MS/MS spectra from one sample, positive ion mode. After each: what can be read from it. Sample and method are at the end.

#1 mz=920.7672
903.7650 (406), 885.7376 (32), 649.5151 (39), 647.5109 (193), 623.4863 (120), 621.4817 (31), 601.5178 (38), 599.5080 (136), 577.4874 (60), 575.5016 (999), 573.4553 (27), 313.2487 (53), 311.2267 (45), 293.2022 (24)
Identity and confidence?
Composition C59H102NO6+; not identified further. Likely class: Glycerolipids. Observed at 26.9 min.
Peak formulas, by exact mass: m/z 575.5016 C37H67O4+ | m/z 599.5080 C42H65NO+• | m/z 647.5109 C39H69NO6+• | m/z 903.7650 C59H101NO5+•

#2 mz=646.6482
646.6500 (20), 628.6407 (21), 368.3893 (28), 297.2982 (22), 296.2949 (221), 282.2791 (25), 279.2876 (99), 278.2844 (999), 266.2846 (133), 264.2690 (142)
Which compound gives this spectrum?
Composition C43H84NO2+; not identified further. Likely class: Sphingolipids. Observed at 25.3 min.
Peak formulas, by exact mass: m/z 264.2690 C18H34N+ | m/z 266.2846 C18H36N+ | m/z 278.2844 C19H36N+ | m/z 296.2949 C19H38NO+ | m/z 646.6500 C43H84NO2+ precursor

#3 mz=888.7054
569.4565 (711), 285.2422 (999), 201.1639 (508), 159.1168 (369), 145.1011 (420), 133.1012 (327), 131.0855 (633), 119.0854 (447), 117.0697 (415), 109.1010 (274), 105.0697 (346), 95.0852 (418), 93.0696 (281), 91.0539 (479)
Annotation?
[M+NH4]+ of TG 54:10, C57H90O6 (rule-based lipid annotation). Only the total of carbons and double bonds is known. Observed at 25.4 min.
Peak formulas, by exact mass: m/z 91.0539 C7H7+ | m/z 93.0696 C7H9+ | m/z 95.0852 C7H11+ | m/z 105.0697 C8H9+ | m/z 109.1010 C8H13+ | m/z 117.0697 C9H9+ | m/z 119.0854 C9H11+ | m/z 131.0855 C10H11+ | m/z 133.1012 C10H13+ | m/z 145.1011 C11H13+ | m/z 159.1168 C12H15+ | m/z 201.1639 C15H21+ | m/z 285.2422 C17H33O3+ | m/z 569.4565 C37H61O4+

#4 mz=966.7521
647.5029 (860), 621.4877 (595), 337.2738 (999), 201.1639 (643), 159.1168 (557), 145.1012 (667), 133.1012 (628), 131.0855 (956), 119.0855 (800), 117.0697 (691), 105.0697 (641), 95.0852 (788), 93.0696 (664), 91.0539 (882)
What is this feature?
Level 3: TG 60:13 | C63H96O6 | [M+NH4]+. Only the total of carbons and double bonds is known. Observed at 25.7 min.
Peak formulas, by exact mass: m/z 91.0539 C7H7+ | m/z 93.0696 C7H9+ | m/z 95.0852 C7H11+ | m/z 105.0697 C8H9+ | m/z 117.0697 C9H9+ | m/z 119.0855 C9H11+ | m/z 131.0855 C10H11+ | m/z 133.1012 C10H13+ | m/z 145.1012 C11H13+ | m/z 159.1168 C12H15+ | m/z 201.1639 C15H21+ | m/z 337.2738 C21H37O3+ | m/z 621.4877 C41H65O4+ | m/z 647.5029 C43H67O4+

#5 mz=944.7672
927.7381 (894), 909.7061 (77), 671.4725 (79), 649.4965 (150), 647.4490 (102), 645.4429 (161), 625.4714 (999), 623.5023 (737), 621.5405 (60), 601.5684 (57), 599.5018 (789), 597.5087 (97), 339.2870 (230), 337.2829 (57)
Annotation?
Composition C61H102NO6+; not identified further. Likely class: Glycerolipids. Observed at 26.5 min.
Peak formulas, by exact mass: m/z 597.5087 C36H69O6+ | m/z 599.5018 C39H67O4+ | m/z 601.5684 C44H73+ | m/z 621.5405 C46H69+ | m/z 623.5023 C41H67O4+ | m/z 625.4714 C39H63NO5+•

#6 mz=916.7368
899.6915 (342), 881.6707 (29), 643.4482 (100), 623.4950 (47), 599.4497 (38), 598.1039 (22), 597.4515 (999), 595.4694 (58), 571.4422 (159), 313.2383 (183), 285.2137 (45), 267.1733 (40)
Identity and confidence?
Ion C59H98NO6+, likely [M+NH4]+ of C59H94O6; structure open. Likely class: Glycerolipids. Observed at 26.0 min.
Peak formulas, by exact mass: m/z 313.2383 C18H33O4+ | m/z 595.4694 C39H63O4+ | m/z 597.4515 C38H61O5+

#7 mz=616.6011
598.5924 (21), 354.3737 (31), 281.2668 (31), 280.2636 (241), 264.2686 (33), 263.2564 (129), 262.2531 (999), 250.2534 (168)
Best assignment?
Composition C41H78NO2+; not identified further. Likely class: Fatty Acyls. Observed at 24.0 min.
Peak formulas, by exact mass: m/z 250.2534 C17H32N+ | m/z 262.2531 C18H32N+ | m/z 280.2636 C18H34NO+

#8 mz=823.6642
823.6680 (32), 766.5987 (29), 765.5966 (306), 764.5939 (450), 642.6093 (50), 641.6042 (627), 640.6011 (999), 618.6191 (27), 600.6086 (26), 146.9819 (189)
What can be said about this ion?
Ion C46H93N2NaO6P+, likely [M+Na]+ of C46H93N2O6P; structure open. Likely class: Sphingolipids. Observed at 23.5 min.
Peak formulas, by exact mass: m/z 146.9819 C2H5NaO4P+ | m/z 764.5939 C43H84NNaO6P+ (C3H9N lost) | m/z 823.6680 C46H93N2NaO6P+ precursor

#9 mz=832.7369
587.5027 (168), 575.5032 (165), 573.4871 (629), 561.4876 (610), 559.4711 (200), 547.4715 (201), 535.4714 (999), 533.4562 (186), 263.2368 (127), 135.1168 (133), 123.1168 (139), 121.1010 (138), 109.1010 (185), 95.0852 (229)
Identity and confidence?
[M+NH4]+ of TG 49:3, C52H94O6 (rule-based lipid annotation). Observed at 26.9 min.
Peak formulas, by exact mass: m/z 95.0852 C7H11+ | m/z 109.1010 C8H13+ | m/z 121.1010 C9H13+ | m/z 123.1168 C9H15+ | m/z 135.1168 C10H15+ | m/z 263.2368 C18H31O+ | m/z 533.4562 C34H61O4+ | m/z 535.4714 C34H63O4+ | m/z 547.4715 C35H63O4+ | m/z 559.4711 C36H63O4+ | m/z 561.4876 C36H65O4+ | m/z 573.4871 C37H65O4+ | m/z 575.5032 C37H67O4+ | m/z 587.5027 C38H67O4+

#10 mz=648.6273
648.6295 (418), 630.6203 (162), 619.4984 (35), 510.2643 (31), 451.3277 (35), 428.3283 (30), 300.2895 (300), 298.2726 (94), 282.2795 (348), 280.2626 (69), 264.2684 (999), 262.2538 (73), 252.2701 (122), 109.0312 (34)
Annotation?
Head-group and chain ions give ceramide: Cer 18:1;O2/24:1, C42H81NO3, [M+H]+. Observed at 24.3 min.
Peak formulas, by exact mass: m/z 262.2538 C18H32N+ | m/z 264.2684 C18H34N+ | m/z 280.2626 C18H34NO+ | m/z 282.2795 C18H36NO+ | m/z 298.2726 C18H36NO2+ | m/z 300.2895 C18H38NO2+ | m/z 630.6203 C42H80NO2+ (H2O lost) | m/z 648.6295 C42H82NO3+ precursor

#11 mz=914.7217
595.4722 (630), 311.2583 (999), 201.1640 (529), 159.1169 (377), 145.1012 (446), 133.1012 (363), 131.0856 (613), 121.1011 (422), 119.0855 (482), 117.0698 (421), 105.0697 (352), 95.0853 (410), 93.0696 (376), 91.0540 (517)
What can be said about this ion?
Level 3: TG 56:11 | C59H92O6 | [M+NH4]+. Only the total of carbons and double bonds is known. Observed at 25.4 min.
Peak formulas, by exact mass: m/z 91.0540 C7H7+ | m/z 93.0696 C7H9+ | m/z 95.0853 C7H11+ | m/z 105.0697 C8H9+ | m/z 117.0698 C9H9+ | m/z 119.0855 C9H11+ | m/z 121.1011 C9H13+ | m/z 131.0856 C10H11+ | m/z 133.1012 C10H13+ | m/z 145.1012 C11H13+ | m/z 159.1169 C12H15+ | m/z 201.1640 C15H21+ | m/z 311.2583 C19H35O3+ | m/z 595.4722 C39H63O4+

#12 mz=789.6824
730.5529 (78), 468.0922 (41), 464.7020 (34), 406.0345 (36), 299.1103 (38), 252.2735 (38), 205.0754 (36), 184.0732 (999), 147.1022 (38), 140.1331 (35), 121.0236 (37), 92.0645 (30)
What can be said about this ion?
[M+H]+ of SM 40:0;O2, C45H93N2O6P (rule-based lipid annotation). Observed at 23.4 min.
Peak formulas, by exact mass: m/z 184.0732 C5H15NO4P+

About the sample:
Organism or sample type: Homo sapiens
Study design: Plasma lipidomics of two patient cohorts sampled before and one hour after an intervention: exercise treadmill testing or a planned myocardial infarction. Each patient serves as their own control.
Run details: material: plasma; method: LC-MS positive mode, Orbitrap Velos, CSH column; extract: modified Folch chloroform/methanol
Dataset: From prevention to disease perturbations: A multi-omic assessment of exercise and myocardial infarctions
